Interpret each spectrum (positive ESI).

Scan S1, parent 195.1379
strong (>30%): 121.1012 [C9H13+] 137.0959 [C9H13O+]
medium (5-30%): 69.0703 [C5H9+] 85.0653 [C5H9O+] 93.0703 [C7H9+] 107.0856 [C8H11+] 109.1017 [C8H13+] 111.0805 [C7H11O+] 119.0858 [C9H11+] 135.1169 [C10H15+] 138.0661 149.1327 [C11H17+] 177.1270 [C12H17O+] 195.1353
Interpretation: Composition C12H19O2+; not identified further. It comes off at 3.6 min.

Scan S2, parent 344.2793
strong (>30%): 74.0970 [C4H12N+] 218.8408
medium (5-30%): 57.0704 [C4H9+] 227.1177 303.3287
Interpretation: Composition C19H38NO4+; not identified further. It comes off at 4.1 min.

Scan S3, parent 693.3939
strong (>30%): 433.2412 580.3099 [C29H43N5NaO6+] 693.3932 [C35H54N6NaO7+ (precursor)]
medium (5-30%): 138.0517 224.8730 336.1886 534.2999
weak (<5%): 257.1640 382.1750
Interpretation: C35H54N6NaO7+; most likely C35H54N6O7 as [M+Na]+. No structure assigned. Likely class: Polypeptides. It comes off at 3.4 min.
Chance of each structure for C35H54N6O7 [M+Na]+: 45% CC(C)CC(NC(=O)C(Cc1ccccc1)NC(=O)C1CCCN1C(=O)C1CCCN1C(=O)C(NC(=O)C(N)C(C)C)C(C)C)C(=O)O; 5% CCC(C)C(NC(=O)C(Cc1ccccc1)NC(=O)C1CCCN1C(=O)C1CCCN1C(=O)C(NC(=O)C(N)C(C)C)C(C)C)C(=O)O (in silico); 50% other

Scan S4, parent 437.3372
strong (>30%): 254.2112 [C15H28NO2+] 437.3368 [C25H45N2O4+ (precursor)]
medium (5-30%): 58.0658 [C3H8N+] 81.0704 [C6H9+] 83.0496 [C5H7O+] 198.1123 [C10H16NO3+]
weak (<5%): 121.1012 [C9H13+] 149.0959 [C10H13O+] 156.1380 [C9H18NO+] 166.1222 [C10H16NO+] 220.1336 [C13H18NO2+] 238.1439 [C13H20NO3+] 336.2527 [C20H34NO3+]
Interpretation: C25H45N2O4+; most likely C25H44N2O4 as [M+H]+. No structure assigned. It comes off at 4.4 min.
Chance of each structure for C25H44N2O4 [M+H]+: 44% CC1(C)CC2(CC(C)(C)N1)OC1(CCCCCCCCCCC1)N(CCC(=O)O)C2=O; 56% other

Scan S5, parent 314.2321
strong (>30%): 74.0970 [C4H12N+]
medium (5-30%): 57.0705 [C4H9+] 268.0963
Interpretation: Composition C17H32NO4+; not identified further. It comes off at 3.4 min.

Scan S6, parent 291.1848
strong (>30%): 105.0702 [C8H9+] 291.1860 [C20H23N2+ (precursor)]
medium (5-30%): 219.1465
weak (<5%): 91.0546 [C7H7+] 95.0855 [C7H11+] 97.0351 126.9126 187.1225 [C12H15N2+] 199.1127 245.0459
Interpretation: Composition C20H23N2+; not identified further. It comes off at 4.1 min.
Chance of each structure for C20H22N2 [M+H]+: 15% 4-phenyl-1-(2-phenylethyl)piperidine-4-carbonitrile, N#CC1(c2ccccc2)CCN(CCc2ccccc2)CC1; 85% other

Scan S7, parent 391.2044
strong (>30%): 237.1302 [C14H21OS+]
medium (5-30%): 70.0657 [C4H8N+] 75.0266 [C3H7S+] 93.0370 [C3H9OS+] 121.0680 [C5H13OS+] 149.0991 [C7H17OS+] 266.1567 [C15H24NOS+] 373.1934 391.2044 [C21H31N2O3S+ (precursor)]
Interpretation: C21H31N2O3S+ fits the precursor and fragments; [M+H]+ of C21H30N2O3S. Structure not assigned. It comes off at 4.5 min.

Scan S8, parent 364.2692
strong (>30%): 74.0969 [C4H12N+]
medium (5-30%): 57.0705 [C4H9+] 218.8087
Interpretation: Composition C18H38NO6+; not identified further. It comes off at 3.6 min.

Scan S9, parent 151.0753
strong (>30%): 107.0857 [C8H11+]
medium (5-30%): 91.0545 [C7H7+] 105.0701 [C8H9+] 109.0649 [C7H9O+] 133.0648 [C9H9O+] 151.0752 [C9H11O2+ (precursor)]
weak (<5%): 79.0547 [C6H7+] 119.0604
Interpretation: C9H11O2+; most likely C9H10O2 as [M+H]+. No structure assigned. Likely class: Benzene and substituted derivatives. It comes off at 3.9 min.
Chance of each structure for C9H10O2 [M+H]+: 12% 3,4-Dimethylbenzoic acid, Cc1ccc(C(=O)O)cc1C; 9% Hydrocinnamic acid, O=C(O)CCc1ccccc1; 8% 3,5-dimethylbenzoic acid, Cc1cc(C)cc(C(=O)O)c1; 7% 2,3-dimethylbenzoic acid, Cc1cccc(C(=O)O)c1C; 5% 2,4-dimethylbenzoic acid, Cc1ccc(C(=O)O)c(C)c1; 59% other

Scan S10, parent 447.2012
strong (>30%): 119.0857 [C9H11+] 133.0648 [C9H9O+]
medium (5-30%): 91.0544 [C7H7+] 106.0779 [C8H10+•] 151.0753 [C9H11O2+]
Interpretation: C24H31O8+; most likely C24H30O8 as [M+H]+. No structure assigned. It comes off at 4.4 min.
Chance of each structure for C24H30O8 [M+H]+: 13% COc1ccc(C2OC3COC(c4ccc(C)c(C)c4)OC3C(C(O)CO)O2)cc1OC; 9% COc1ccc(C2OCC3OC(c4ccc(C)c(C)c4)OC(C(O)CO)C3O2)cc1OC; 78% other

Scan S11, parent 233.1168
strong (>30%): 83.0496 [C5H7O+] 133.0647 [C9H9O+]
medium (5-30%): 55.0548 [C4H7+]
Interpretation: Composition C14H17O3+; not identified further. It comes off at 4.3 min.

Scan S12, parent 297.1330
strong (>30%): 133.0647 [C9H9O+]
medium (5-30%): 219.7630 266.9980 283.0297
weak (<5%): 81.0702 [C6H9+]
Interpretation: C15H21O6+; most likely C15H20O6 as [M+H]+. No structure assigned. Likely class: Benzene and substituted derivatives. It comes off at 4.0 min.

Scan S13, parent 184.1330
strong (>30%): 128.0706 [C6H10NO2+] 166.1224 [C10H16NO+]
medium (5-30%): 81.0703 [C6H9+] 83.0496 [C5H7O+] 110.0602 [C6H8NO+] 123.1168 [C9H15+] 149.0960 [C10H13O+] 184.1329 [C10H18NO2+ (precursor)]
weak (<5%): 109.0649 [C7H9O+] 121.1011 [C9H13+]
Interpretation: C10H18NO2+; most likely C10H17NO2 as [M+H]+. No structure assigned. It comes off at 2.8 min.

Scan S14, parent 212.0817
strong (>30%): 185.0707 [C11H9N2O+]
medium (5-30%): 167.0605 [C11H7N2+] 212.0815 [C12H10N3O+ (precursor)]
Interpretation: C12H10N3O+; most likely C12H9N3O as [M+H]+. No structure assigned. It comes off at 3.9 min.
Chance of each structure for C12H9N3O [M+H]+: 25% 9H-Pyrido[3,4-b]indole-1-carboxamide, NC(=O)c1nccc2c1[nH]c1ccccc12; 12% 9H-pyrido[3,4-b]indole-3-carboxamide, NC(=O)c1cc2c(cn1)[nH]c1ccccc12; 63% other

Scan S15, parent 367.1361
strong (>30%): 195.0631 [C8H12NaO4+] 281.0994 [C12H18NaO6+] 367.1354 [C16H24NaO8+ (precursor)]
weak (<5%): 87.9907 89.1135 203.8958
Interpretation: Composition C16H24NaO8+; not identified further. It comes off at 4.4 min.

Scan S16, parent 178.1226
strong (>30%): 105.0702 [C8H9+] 178.1224 [C11H16NO+ (precursor)]
medium (5-30%): 88.0219
weak (<5%): 72.0448 [C3H6NO+] 119.0490 [C8H7O+] 160.0841
Interpretation: Composition C11H16NO+; not identified further. It comes off at 3.5 min.

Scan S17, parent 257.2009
strong (>30%): 105.0700 [C8H9+] 257.2008 [C17H25N2+ (precursor)]
weak (<5%): 110.0841 153.1381 [C9H17N2+] 211.1217 233.2572
Interpretation: Composition C17H25N2+; not identified further. It comes off at 3.8 min.

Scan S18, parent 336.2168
strong (>30%): 120.0810 [C8H10N+] 166.0862 [C9H12NO2+] 220.1770
medium (5-30%): 81.0338 [C5H5O+] 93.0699 [C7H9+] 127.0998 135.1163 [C10H15+] 192.9525 272.1987 303.3127
Interpretation: C19H30NO4+; most likely C19H29NO4 as [M+H]+. No structure assigned. Likely class: Carboxylic acids and derivatives. It comes off at 4.1 min.
Chance of each structure for C19H29NO4 [M+H]+: 9% CC(O)CCCCCCCC(=O)NC(Cc1ccccc1)C(=O)O (in silico); 4% 3-hydroxydecanoyl phenylalanine, CCCCCCCC(O)CC(=O)NC(Cc1ccccc1)C(=O)O (in silico); 87% other

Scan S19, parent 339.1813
strong (>30%): 199.0866 [C12H11N2O+] 227.0813 [C13H11N2O2+] 294.1595 [C18H20N3O+]
medium (5-30%): 121.0647 [C8H9O+] 148.0660 224.8780 244.8624 292.0693 337.0755
Interpretation: C19H23N4O2+; most likely C19H22N4O2 as [M+H]+. No structure assigned. Likely class: Harmala alkaloids. It comes off at 3.9 min.
Chance of each structure for C19H22N4O2 [M+H]+: 7% Cc1nc(C(=O)NC(CC(C)C)C(N)=O)cc2c1[nH]c1ccccc12 (in silico); 6% CCC(C)C(NC(=O)c1cc2c([nH]c3ccccc32)c(C)n1)C(N)=O (in silico); 87% other

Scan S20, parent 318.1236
strong (>30%): 300.1127 [C19H14N3O+] 318.1220 [C19H16N3O2+ (precursor)]
Interpretation: Level 4: C19H16N3O2+. It comes off at 3.5 min.

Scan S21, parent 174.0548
strong (>30%): 118.0652 [C8H8N+]
medium (5-30%): 132.0806 146.0599 [C9H8NO+] 174.0546 [C10H8NO2+ (precursor)]
Interpretation: Composition C10H8NO2+; not identified further. It comes off at 2.8 min.
Chance of each structure: 9% 5-hydroxyindole-3-acetic acid, O=C(O)Cc1c[nH]c2ccc(O)cc12 as [M+H-H2O]+; 4% 4-benzylidene-1,3-oxazol-5-one, O=C1OC=NC1=Cc1ccccc1 as [M+H]+; 87% other

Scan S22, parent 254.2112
strong (>30%): 95.0858 [C7H11+] 187.1479 [C14H19+] 219.1026 223.1689 [C14H23O2+] 236.2001 [C15H26NO+] 254.2114 [C15H28NO2+ (precursor)]
medium (5-30%): 67.0546 [C5H7+] 81.0703 [C6H9+] 83.0857 [C6H11+] 109.1011 [C8H13+] 121.1013 [C9H13+] 131.0854 [C10H11+] 145.1009 205.1587 [C14H21O+]
Interpretation: Composition C15H28NO2+; not identified further. It comes off at 4.2 min.

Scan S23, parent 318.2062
strong (>30%): 120.0809 [C8H10N+] 166.0860 [C9H12NO2+]
medium (5-30%): 69.0703 [C5H9+] 74.0968 [C4H12N+] 143.0421 303.3147
weak (<5%): 57.0703 [C4H9+] 61.0029 62.0666 143.0298 304.9348
Interpretation: Composition C19H28NO3+; not identified further. It comes off at 4.1 min.

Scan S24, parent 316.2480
strong (>30%): 74.0970 [C4H12N+]
medium (5-30%): 57.0705 [C4H9+] 199.1218 303.3188
weak (<5%): 120.0446 [C7H6NO+] 215.0727
Interpretation: Composition C17H34NO4+; not identified further. It comes off at 4.0 min.

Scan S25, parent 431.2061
strong (>30%): 119.0856 [C9H11+] 135.0804 [C9H11O+]
medium (5-30%): 107.0856 [C8H11+]
Interpretation: Composition C24H31O7+; not identified further. It comes off at 4.2 min.

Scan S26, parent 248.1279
strong (>30%): 161.0596 [C10H9O2+]
medium (5-30%): 88.0761 [C4H10NO+] 105.0337 [C7H5O+] 133.0649 [C9H9O+]
Interpretation: Composition C14H18NO3+; not identified further. Likely class: Organooxygen compounds. It comes off at 3.2 min.

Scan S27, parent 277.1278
strong (>30%): 69.0340 [C4H5O+] 87.0444 [C4H7O2+]
medium (5-30%): 105.0546 [C4H9O3+]
Interpretation: C12H21O7+; most likely C12H20O7 as [M+H]+. No structure assigned. Likely class: Carboxylic acids and derivatives. It comes off at 2.8 min.
Chance of each structure for C12H20O7 [M+H]+: 61% 3R-[3R-(3R-Hydroxybutyryloxy)-butyryloxy)buteric acid, CC(O)CC(=O)OC(C)CC(=O)OC(C)CC(=O)O; 39% other

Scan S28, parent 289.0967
strong (>30%): 261.1017 [C17H13N2O+]
medium (5-30%): 118.0652 [C8H8N+] 216.0807 [C16H10N+] 233.1077 [C16H13N2+] 243.0913 [C17H11N2+] 289.0970 [C18H13N2O2+ (precursor)]
weak (<5%): 109.0932
Interpretation: C18H13N2O2+; most likely C18H12N2O2 as [M+H]+. No structure assigned. Likely class: Indoles and derivatives. It comes off at 4.4 min.
Chance of each structure for C18H12N2O2 [M+H]+: 11% 2-(3-formyl-1H-indol-2-yl)-1H-indole-3-carbaldehyde, O=Cc1c(-c2[nH]c3ccccc3c2C=O)[nH]c2ccccc12; 8% O=CC(=C1C(=O)Nc2ccccc21)c1c[nH]c2ccccc12 (in silico); 4% 1,2-Bis(1H-indol-3-yl)ethane-1,2-dione, O=C(C(=O)c1c[nH]c2ccccc12)c1c[nH]c2ccccc12; 77% other

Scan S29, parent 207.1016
strong (>30%): 133.0648 [C9H9O+]
medium (5-30%): 165.1123 207.1000 [C12H15O3+ (precursor)]
Interpretation: Composition C12H15O3+; not identified further. It comes off at 4.2 min.

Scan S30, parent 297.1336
strong (>30%): 133.0647 [C9H9O+]
medium (5-30%): 150.0911 222.2718 283.0311
weak (<5%): 105.0703 [C8H9+] 222.2464 249.0679 266.9977
Interpretation: C15H21O6+; most likely C15H20O6 as [M+H]+. No structure assigned. Likely class: Benzene and substituted derivatives. It comes off at 3.3 min.

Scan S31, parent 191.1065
strong (>30%): 173.0960 [C12H13O+]
medium (5-30%): 116.9665 139.9820 145.1007 [C11H13+] 158.0722 167.9769 191.1062 [C12H15O2+ (precursor)]
Interpretation: Composition C12H15O2+; not identified further. It comes off at 3.2 min.
Chance of each structure for C12H14O2 [M+H]+: 14% Ligustilide, CCCC=C1OC(=O)C2=C1CCC=C2; 86% other

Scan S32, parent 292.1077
strong (>30%): 160.0629 [C9H8N2O+•] 274.0973 [C17H12N3O+] 292.1079 [C17H14N3O2+ (precursor)]
medium (5-30%): 74.0969 132.0442 [C8H6NO+] 146.0600 [C9H8NO+] 147.0546 [C8H7N2O+] 161.0710 [C9H9N2O+] 228.1606 247.0865 [C16H11N2O+] 264.1119
weak (<5%): 199.0495 [C11H7N2O2+]
Interpretation: C17H14N3O2+; most likely C17H13N3O2 as [M+H]+. No structure assigned. Likely class: Diazanaphthalenes. It comes off at 3.4 min.
Chance of each structure for C17H13N3O2 [M+H]+: 16% O=C1Nc2ccccc2C1Cc1nc2ccccc2c(=O)[nH]1 (in silico); 5% O=c1c2ccccc2nc2n1C1Nc3ccccc3C1(O)C2; 79% other

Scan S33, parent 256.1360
strong (>30%): 108.0446 [C6H6NO+] 126.0550 [C6H8NO2+]
medium (5-30%): 238.1256 [C13H20NOS+]
Interpretation: Ion C13H22NO2S+; neutral C13H21NO2S, RDBE 4; structure open. It comes off at 3.3 min.

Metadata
Organism: Bacillus subtilis
Instrument: Q Exactive HF
Preparation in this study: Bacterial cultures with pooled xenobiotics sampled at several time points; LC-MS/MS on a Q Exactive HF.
Method: Q Exactive HF
Time: time point 0
Title: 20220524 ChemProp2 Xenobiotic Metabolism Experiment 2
